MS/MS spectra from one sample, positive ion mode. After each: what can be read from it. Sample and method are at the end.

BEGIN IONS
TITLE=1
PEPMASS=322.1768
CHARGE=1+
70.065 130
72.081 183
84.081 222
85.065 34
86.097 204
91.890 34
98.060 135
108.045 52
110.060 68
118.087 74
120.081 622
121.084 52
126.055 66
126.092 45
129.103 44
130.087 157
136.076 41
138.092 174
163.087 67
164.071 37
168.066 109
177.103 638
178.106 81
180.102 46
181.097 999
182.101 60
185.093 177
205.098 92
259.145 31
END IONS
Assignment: Ion C16H24N3O4+, likely [M+H]+ of C16H23N3O4; structure open. RT = 140 s.
Possible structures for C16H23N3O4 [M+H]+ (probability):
Gly-Phe-Val, CC(C)C(NC(=O)C(Cc1ccccc1)NC(=O)CN)C(=O)O (24%)
other (76%)
Assigned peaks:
70.065 = C4H8N+
72.081 = C4H10N+
84.081 = C5H10N+
86.097 = C5H12N+
98.060 = C5H8NO+
108.045 = C6H6NO+
110.060 = C6H8NO+
118.087 = C5H12NO2+
120.081 = C8H10N+
126.055 = C6H8NO2+
126.092 = C7H12NO+
129.103 = C6H13N2O+
130.087 = C6H12NO2+
136.076 = C8H10NO+
138.092 = C8H12NO+
163.087 = C9H11N2O+
168.066 = C8H10NO3+
177.103 = C10H13N2O+
180.102 = C10H14NO2+
181.097 = C9H13N2O2+
185.093 = C8H13N2O3+
205.098 = C11H13N2O2+

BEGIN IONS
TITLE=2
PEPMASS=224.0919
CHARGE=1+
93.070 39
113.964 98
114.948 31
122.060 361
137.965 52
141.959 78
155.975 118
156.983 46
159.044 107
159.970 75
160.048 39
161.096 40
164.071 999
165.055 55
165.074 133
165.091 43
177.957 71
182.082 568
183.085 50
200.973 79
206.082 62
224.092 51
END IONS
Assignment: Ion C11H14NO4+, likely [M+H]+ of C11H13NO4; structure open. RT = 140 s.
Possible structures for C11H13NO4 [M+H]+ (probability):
3-(3-acetamido-4-hydroxyphenyl)propanoic acid, CC(=O)Nc1cc(CCC(=O)O)ccc1O (26%)
other (74%)
Assigned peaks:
122.060 = C7H8NO+
159.044 = C10H7O2+ (CH7NO2 lost)
164.071 = C9H10NO2+ (C2H4O2 lost)
165.055 = C9H9O3+ (C2H5NO lost)
165.091 = C10H13O2+ (CHNO2 lost)
182.082 = C9H12NO3+ (C2H2O lost)
206.082 = C11H12NO3+ (H2O lost)
224.092 = C11H14NO4+ (precursor)

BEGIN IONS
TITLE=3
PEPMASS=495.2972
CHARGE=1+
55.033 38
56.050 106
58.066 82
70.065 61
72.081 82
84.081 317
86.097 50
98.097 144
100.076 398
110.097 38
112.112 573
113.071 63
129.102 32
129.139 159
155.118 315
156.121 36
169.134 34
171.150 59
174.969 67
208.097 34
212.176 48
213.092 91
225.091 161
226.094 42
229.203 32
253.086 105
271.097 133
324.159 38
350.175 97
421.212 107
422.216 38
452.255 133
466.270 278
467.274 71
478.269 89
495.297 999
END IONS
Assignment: Ion C28H39N4O4+, likely [M+H]+ of C28H38N4O4; structure open. RT = 141 s.
Possible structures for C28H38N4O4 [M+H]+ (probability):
O=C1CC2NCCCNCCCCN(CCCN1)C(=O)CCc1ccc(O)c(c1)Oc1ccc2cc1 (in silico) (17%)
O=C1CC2NCCCNCCCCN(CCCN1)C(=O)C(Cc1ccc(O)cc1)c1cc2ccc1O (in silico) (3%)
other (80%)
Assigned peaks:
56.050 = C3H6N+
58.066 = C3H8N+
70.065 = C4H8N+
72.081 = C4H10N+
84.081 = C5H10N+
86.097 = C5H12N+
98.097 = C6H12N+
100.076 = C5H10NO+
110.097 = C7H12N+
112.112 = C7H14N+
113.071 = C5H9N2O+
129.102 = C6H13N2O+
129.139 = C7H17N2+
155.118 = C8H15N2O+
169.134 = C9H17N2O+
171.150 = C9H19N2O+
208.097 = C11H14NO3+
212.176 = C11H22N3O+
213.092 = C14H13O2+
225.091 = C15H13O2+
229.203 = C11H25N4O+
253.086 = C16H13O3+
271.097 = C16H15O4+
324.159 = C20H22NO3+
350.175 = C22H24NO3+
421.212 = C25H29N2O4+ (C3H10N2 lost)
452.255 = C26H34N3O4+ (C2H5N lost)
466.270 = C27H36N3O4+ (CH3N lost)
495.297 = C28H39N4O4+ (precursor)

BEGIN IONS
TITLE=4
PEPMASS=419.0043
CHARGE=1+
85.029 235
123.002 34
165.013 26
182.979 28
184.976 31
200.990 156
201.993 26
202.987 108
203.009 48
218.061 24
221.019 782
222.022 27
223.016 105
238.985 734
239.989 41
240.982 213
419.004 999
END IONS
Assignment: [M+Na]+ of C12H19Cl3O8. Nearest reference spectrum Sucralose, C1(CO)OC(OC2(CCl)OC(CCl)C(O)C2O)C(O)C(O)C1Cl; the fit is partial, so an isomer is as likely. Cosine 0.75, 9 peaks. RT = 143 s.
Assigned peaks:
85.029 = C4H5O2+
203.009 = C6H9ClNaO4+
221.019 = C6H11ClNaO5+
238.985 = C6H10Cl2NaO4+
419.004 = C12H19Cl3NaO8+ (precursor)

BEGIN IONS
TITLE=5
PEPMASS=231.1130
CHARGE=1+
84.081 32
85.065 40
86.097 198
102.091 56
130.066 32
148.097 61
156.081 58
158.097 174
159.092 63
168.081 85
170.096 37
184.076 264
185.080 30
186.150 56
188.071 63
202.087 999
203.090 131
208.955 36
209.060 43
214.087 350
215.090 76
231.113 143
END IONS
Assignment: Ion C13H15N2O2+, likely [M+H]+ of C13H14N2O2; structure open. RT = 147 s.
Possible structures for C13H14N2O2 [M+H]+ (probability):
CC1(C(=O)O)NCCc2c1[nH]c1ccccc21 (23%)
2-{1H,2H,3H,4H,9H-pyrido[3,4-b]indol-1-yl}acetic acid, O=C(O)CC1NCCc2c1[nH]c1ccccc21 (17%)
CC1NCC(C(=O)O)c2c1[nH]c1ccccc21 (12%)
CC1(C(=O)O)NCCc2[nH]c3ccccc3c21 (5%)
other (43%)
Assigned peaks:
85.065 = C5H9O+
156.081 = C11H10N+ (C2H5NO2 lost)
158.097 = C11H12N+ (C2H3NO2 lost)
159.092 = C10H11N2+ (C3H4O2 lost)
168.081 = C12H10N+ (CH5NO2 lost)
184.076 = C12H10NO+ (CH5NO lost)
188.071 = C11H10NO2+ (C2H5N lost)
202.087 = C12H12NO2+ (CH3N lost)
214.087 = C13H12NO2+ (NH3 lost)
231.113 = C13H15N2O2+ (precursor)

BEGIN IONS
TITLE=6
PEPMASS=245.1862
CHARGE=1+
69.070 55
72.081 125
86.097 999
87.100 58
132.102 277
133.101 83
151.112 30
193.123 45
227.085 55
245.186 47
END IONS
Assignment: Ion C12H25N2O3+, likely [M+H]+ of C12H24N2O3; structure open. RT = 148 s.
Possible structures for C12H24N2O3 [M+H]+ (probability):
Isoleucylisoleucine, CCC(C)C(N)C(=O)NC(C(=O)O)C(C)CC (6%)
Leucylleucine, CC(C)CC(N)C(=O)NC(CC(C)C)C(=O)O (5%)
H-Leu-Ile-OH, CCC(C)C(NC(=O)C(N)CC(C)C)C(=O)O (5%)
H-Ile-Leu-OH, CCC(C)C(N)C(=O)NC(CC(C)C)C(=O)O (4%)
other (80%)
Assigned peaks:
69.070 = C5H9+
72.081 = C4H10N+
86.097 = C5H12N+
132.102 = C6H14NO2+
133.101 = C10H13+
245.186 = C12H25N2O3+ (precursor)

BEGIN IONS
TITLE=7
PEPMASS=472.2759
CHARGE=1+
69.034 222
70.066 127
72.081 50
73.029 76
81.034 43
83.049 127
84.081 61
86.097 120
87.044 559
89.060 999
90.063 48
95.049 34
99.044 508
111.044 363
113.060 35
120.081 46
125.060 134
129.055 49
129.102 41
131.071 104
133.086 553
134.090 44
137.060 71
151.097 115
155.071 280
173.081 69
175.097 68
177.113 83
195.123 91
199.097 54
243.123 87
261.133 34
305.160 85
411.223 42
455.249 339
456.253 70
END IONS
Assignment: Ion formula C20H42NO11+; adduct and structure open. RT = 148 s.
Assigned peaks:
69.034 = C4H5O+
73.029 = C3H5O2+
81.034 = C5H5O+
83.049 = C5H7O+
87.044 = C4H7O2+
89.060 = C4H9O2+
99.044 = C5H7O2+
111.044 = C6H7O2+
125.060 = C7H9O2+
129.055 = C6H9O3+
131.071 = C6H11O3+
133.086 = C6H13O3+
137.060 = C8H9O2+
151.097 = C6H15O4+
155.071 = C8H11O3+
173.081 = C8H13O4+
175.097 = C8H15O4+
177.113 = C8H17O4+
195.123 = C8H19O5+
199.097 = C10H15O4+
243.123 = C12H19O5+
411.223 = C18H35O10+ (C2H7NO lost)
455.249 = C20H39O11+ (NH3 lost)

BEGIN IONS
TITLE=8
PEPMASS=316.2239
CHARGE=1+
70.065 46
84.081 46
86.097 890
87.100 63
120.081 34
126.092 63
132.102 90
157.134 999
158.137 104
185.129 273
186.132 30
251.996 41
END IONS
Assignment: Ion C15H30N3O4+, likely [M+H]+ of C15H29N3O4; structure open. RT = 150 s.
Possible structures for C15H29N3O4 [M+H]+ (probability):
Ala-Ile-Ile, CCC(C)C(NC(=O)C(NC(=O)C(C)N)C(C)CC)C(=O)O (8%)
Ala-Ile-Leu, CCC(C)C(NC(=O)C(C)N)C(=O)NC(CC(C)C)C(=O)O (6%)
Ala-Leu-Ile, CCC(C)C(NC(=O)C(CC(C)C)NC(=O)C(C)N)C(=O)O (5%)
Ala-Leu-Leu, CC(C)CC(NC(=O)C(CC(C)C)NC(=O)C(C)N)C(=O)O (3%)
other (78%)
Assigned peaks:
70.065 = C4H8N+
84.081 = C5H10N+
86.097 = C5H12N+
126.092 = C7H12NO+
132.102 = C6H14NO2+
157.134 = C8H17N2O+
185.129 = C9H17N2O2+

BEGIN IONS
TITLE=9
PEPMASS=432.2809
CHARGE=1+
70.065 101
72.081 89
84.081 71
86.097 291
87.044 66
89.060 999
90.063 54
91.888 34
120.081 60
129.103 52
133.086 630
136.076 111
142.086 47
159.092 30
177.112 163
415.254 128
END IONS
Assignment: Ion formula C18H42NO10+; adduct and structure open. Class: Organooxygen compounds. RT = 150 s.
Assigned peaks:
87.044 = C4H7O2+
89.060 = C4H9O2+
133.086 = C6H13O3+
177.112 = C8H17O4+
415.254 = C18H39O10+ (NH3 lost)

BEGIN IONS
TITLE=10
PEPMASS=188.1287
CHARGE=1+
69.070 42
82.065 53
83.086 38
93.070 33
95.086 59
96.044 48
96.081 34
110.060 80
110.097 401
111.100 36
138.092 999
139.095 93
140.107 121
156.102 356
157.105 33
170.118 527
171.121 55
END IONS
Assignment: Ion C9H18NO3+, likely [M+H]+ of C9H17NO3; structure open. RT = 150 s.
Assigned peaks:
69.070 = C5H9+
82.065 = C5H8N+
95.086 = C7H11+ (C2H7NO3 lost)
96.044 = C5H6NO+ (C4H12O2 lost)
110.060 = C6H8NO+ (C3H10O2 lost)
110.097 = C7H12N+ (C2H6O3 lost)
138.092 = C8H12NO+ (CH6O2 lost)
140.107 = C8H14NO+ (CH4O2 lost)
156.102 = C8H14NO2+ (CH4O lost)
170.118 = C9H16NO2+ (H2O lost)

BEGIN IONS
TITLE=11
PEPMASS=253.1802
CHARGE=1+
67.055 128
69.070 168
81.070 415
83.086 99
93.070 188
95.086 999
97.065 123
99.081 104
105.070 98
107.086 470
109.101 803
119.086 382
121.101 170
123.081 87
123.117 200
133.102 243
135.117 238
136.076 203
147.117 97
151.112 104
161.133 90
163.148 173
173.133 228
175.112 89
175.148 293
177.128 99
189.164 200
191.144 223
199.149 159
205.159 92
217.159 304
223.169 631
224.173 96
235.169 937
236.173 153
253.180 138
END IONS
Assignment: Ion C15H25O3+, likely [M+H]+ of C15H24O3; structure open. RT = 151 s.
Assigned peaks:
67.055 = C5H7+
69.070 = C5H9+
81.070 = C6H9+
83.086 = C6H11+
93.070 = C7H9+
95.086 = C7H11+
97.065 = C6H9O+
99.081 = C6H11O+
105.070 = C8H9+
107.086 = C8H11+
109.101 = C8H13+
119.086 = C9H11+
121.101 = C9H13+
123.081 = C8H11O+
123.117 = C9H15+
133.102 = C10H13+
135.117 = C10H15+
147.117 = C11H15+
151.112 = C10H15O+
161.133 = C12H17+ (C3H8O3 lost)
163.148 = C12H19+ (C3H6O3 lost)
173.133 = C13H17+ (C2H8O3 lost)
175.112 = C12H15O+ (C3H10O2 lost)
175.148 = C13H19+ (C2H6O3 lost)
177.128 = C12H17O+ (C3H8O2 lost)
189.164 = C14H21+ (CH2O2 + H2O lost)
191.144 = C13H19O+ (C2H6O2 lost)
199.149 = C15H19+ (3 H2O lost)
205.159 = C14H21O+ (CH4O2 lost)
217.159 = C15H21O+ (2 H2O lost)
223.169 = C14H23O2+ (CH2O lost)
235.169 = C15H23O2+ (H2O lost)
253.180 = C15H25O3+ (precursor)

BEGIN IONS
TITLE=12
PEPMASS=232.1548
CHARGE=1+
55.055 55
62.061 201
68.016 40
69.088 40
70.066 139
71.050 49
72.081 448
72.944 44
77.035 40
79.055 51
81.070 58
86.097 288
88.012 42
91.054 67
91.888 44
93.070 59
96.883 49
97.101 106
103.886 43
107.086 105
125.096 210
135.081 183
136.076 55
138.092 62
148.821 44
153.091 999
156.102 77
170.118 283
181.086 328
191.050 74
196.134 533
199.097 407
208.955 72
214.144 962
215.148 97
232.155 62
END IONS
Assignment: Ion formula C11H22NO4+; adduct and structure open. RT = 152 s.
Assigned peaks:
55.055 = C4H7+
62.061 = C2H8NO+
70.066 = C4H8N+
71.050 = C4H7O+
72.081 = C4H10N+
79.055 = C6H7+
81.070 = C6H9+
86.097 = C5H12N+
91.054 = C7H7+
93.070 = C7H9+
97.101 = C7H13+
107.086 = C8H11+
125.096 = C8H13O+
135.081 = C9H11O+ (C2H11NO3 lost)
136.076 = C8H10NO+ (C3H12O3 lost)
138.092 = C8H12NO+ (C3H10O3 lost)
153.091 = C9H13O2+ (C2H9NO2 lost)
156.102 = C8H14NO2+ (C3H8O2 lost)
170.118 = C9H16NO2+ (C2H6O2 lost)
196.134 = C11H18NO2+ (2 H2O lost)
214.144 = C11H20NO3+ (H2O lost)
232.155 = C11H22NO4+ (precursor)

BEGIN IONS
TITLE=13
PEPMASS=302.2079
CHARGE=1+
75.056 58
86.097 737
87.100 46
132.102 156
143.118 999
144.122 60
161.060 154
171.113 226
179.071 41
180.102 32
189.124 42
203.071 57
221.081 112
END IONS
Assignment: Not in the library, but it fragments like ValylIsoleucine (CCC(C)C(NC(=O)C(N)C(C)C)C(=O)O) offset by +71.0371 = +C3H5NO. Formula C14H27N3O4, [M+H]+. The scaffold is a hypothesis. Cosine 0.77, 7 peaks. RT = 152 s.
Assigned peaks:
86.097 = C5H12N+
132.102 = C6H14NO2+
143.118 = C7H15N2O+

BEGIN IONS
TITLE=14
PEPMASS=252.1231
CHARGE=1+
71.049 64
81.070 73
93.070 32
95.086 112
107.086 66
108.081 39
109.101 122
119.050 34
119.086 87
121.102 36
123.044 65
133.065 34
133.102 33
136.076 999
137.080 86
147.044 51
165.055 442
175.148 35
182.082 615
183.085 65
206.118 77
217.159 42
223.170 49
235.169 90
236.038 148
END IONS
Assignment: C13H17NO4, [M+H]+: Tyr-C4:0 or an isomer (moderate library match). CCCC(=O)NC(Cc1ccc(O)cc1)C(=O)O. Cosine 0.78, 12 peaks. RT = 153 s.
Assigned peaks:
71.049 = C4H7O+
119.050 = C8H7O+
123.044 = C7H7O2+
136.076 = C8H10NO+
147.044 = C9H7O2+
165.055 = C9H9O3+ (C4H9NO lost)
182.082 = C9H12NO3+ (C4H6O lost)
206.118 = C12H16NO2+ (CH2O2 lost)

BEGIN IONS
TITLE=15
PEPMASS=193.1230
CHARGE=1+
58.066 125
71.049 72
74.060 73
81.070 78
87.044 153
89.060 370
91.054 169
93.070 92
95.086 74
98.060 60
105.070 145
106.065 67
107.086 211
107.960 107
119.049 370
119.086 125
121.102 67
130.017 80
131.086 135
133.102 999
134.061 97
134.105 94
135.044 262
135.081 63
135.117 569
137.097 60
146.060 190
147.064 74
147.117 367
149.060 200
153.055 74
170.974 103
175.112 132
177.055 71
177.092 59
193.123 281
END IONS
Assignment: Ion formula C12H17O2+; adduct and structure open. RT = 153 s.
Assigned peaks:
71.049 = C4H7O+
81.070 = C6H9+
87.044 = C4H7O2+
91.054 = C7H7+
93.070 = C7H9+
95.086 = C7H11+ (C5H6O2 lost)
105.070 = C8H9+ (C4H8O2 lost)
107.086 = C8H11+ (C4H6O2 lost)
119.049 = C8H7O+ (C4H10O lost)
119.086 = C9H11+ (C3H6O2 lost)
121.102 = C9H13+ (C3H4O2 lost)
131.086 = C10H11+ (C2H6O2 lost)
133.102 = C10H13+ (C2H4O2 lost)
135.044 = C8H7O2+ (C4H10 lost)
135.081 = C9H11O+ (C3H6O lost)
135.117 = C10H15+ (C2H2O2 lost)
137.097 = C9H13O+ (C3H4O lost)
147.117 = C11H15+ (CH2O2 lost)
149.060 = C9H9O2+ (C3H8 lost)
175.112 = C12H15O+ (H2O lost)
177.092 = C11H13O2+ (CH4 lost)
193.123 = C12H17O2+ (precursor)

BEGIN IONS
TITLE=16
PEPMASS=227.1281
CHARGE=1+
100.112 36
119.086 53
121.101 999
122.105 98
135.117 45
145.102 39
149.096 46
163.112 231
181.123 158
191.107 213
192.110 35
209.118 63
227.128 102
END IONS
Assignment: Ion formula C12H19O4+; adduct and structure open. RT = 154 s.
Assigned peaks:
119.086 = C9H11+
121.101 = C9H13+
135.117 = C10H15+ (C2H4O4 lost)
149.096 = C10H13O+ (C2H6O3 lost)
163.112 = C11H15O+ (CH2O2 + H2O lost)
181.123 = C11H17O2+ (CH2O2 lost)
191.107 = C12H15O2+ (2 H2O lost)
209.118 = C12H17O3+ (H2O lost)
227.128 = C12H19O4+ (precursor)

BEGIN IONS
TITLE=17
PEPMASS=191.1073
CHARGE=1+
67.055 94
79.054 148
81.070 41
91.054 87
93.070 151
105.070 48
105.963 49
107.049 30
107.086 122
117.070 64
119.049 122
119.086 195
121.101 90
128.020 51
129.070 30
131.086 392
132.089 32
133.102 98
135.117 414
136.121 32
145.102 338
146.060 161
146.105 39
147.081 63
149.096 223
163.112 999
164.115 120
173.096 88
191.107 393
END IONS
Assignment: Ion formula C12H15O2+; adduct and structure open. Possibly an in-source product of scan 16. RT = 155 s.
Assigned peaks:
67.055 = C5H7+
79.054 = C6H7+
81.070 = C6H9+
91.054 = C7H7+
93.070 = C7H9+ (C5H6O2 lost)
105.070 = C8H9+ (C4H6O2 lost)
107.086 = C8H11+ (C4H4O2 lost)
117.070 = C9H9+ (C3H6O2 lost)
119.049 = C8H7O+ (C4H8O lost)
119.086 = C9H11+ (C3H4O2 lost)
121.101 = C9H13+ (C3H2O2 lost)
131.086 = C10H11+ (C2H4O2 lost)
133.102 = C10H13+ (C2H2O2 lost)
135.117 = C10H15+ (C2O2 lost)
145.102 = C11H13+ (CH2O2 lost)
147.081 = C10H11O+ (C2H4O lost)
149.096 = C10H13O+ (C2H2O lost)
163.112 = C11H15O+ (CO lost)
173.096 = C12H13O+ (H2O lost)
191.107 = C12H15O2+ (precursor)

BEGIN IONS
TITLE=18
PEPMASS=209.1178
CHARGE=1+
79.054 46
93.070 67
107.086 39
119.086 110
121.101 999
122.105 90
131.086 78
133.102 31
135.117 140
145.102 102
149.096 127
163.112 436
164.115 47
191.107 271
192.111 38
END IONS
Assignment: Ion formula C12H17O3+; adduct and structure open. RT = 155 s.
Assigned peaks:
79.054 = C6H7+
93.070 = C7H9+
119.086 = C9H11+ (C3H6O3 lost)
121.101 = C9H13+ (C3H4O3 lost)
131.086 = C10H11+ (C2H6O3 lost)
135.117 = C10H15+ (C2H2O3 lost)
145.102 = C11H13+ (CH2O2 + H2O lost)
149.096 = C10H13O+ (C2H4O2 lost)
163.112 = C11H15O+ (CH2O2 lost)
191.107 = C12H15O2+ (H2O lost)

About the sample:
Source: Homo sapiens
Instrument: Q Exactive
Preparation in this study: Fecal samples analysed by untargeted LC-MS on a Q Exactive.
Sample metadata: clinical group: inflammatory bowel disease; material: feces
Data set: IBD Stool Samples Metabolomics
Accession: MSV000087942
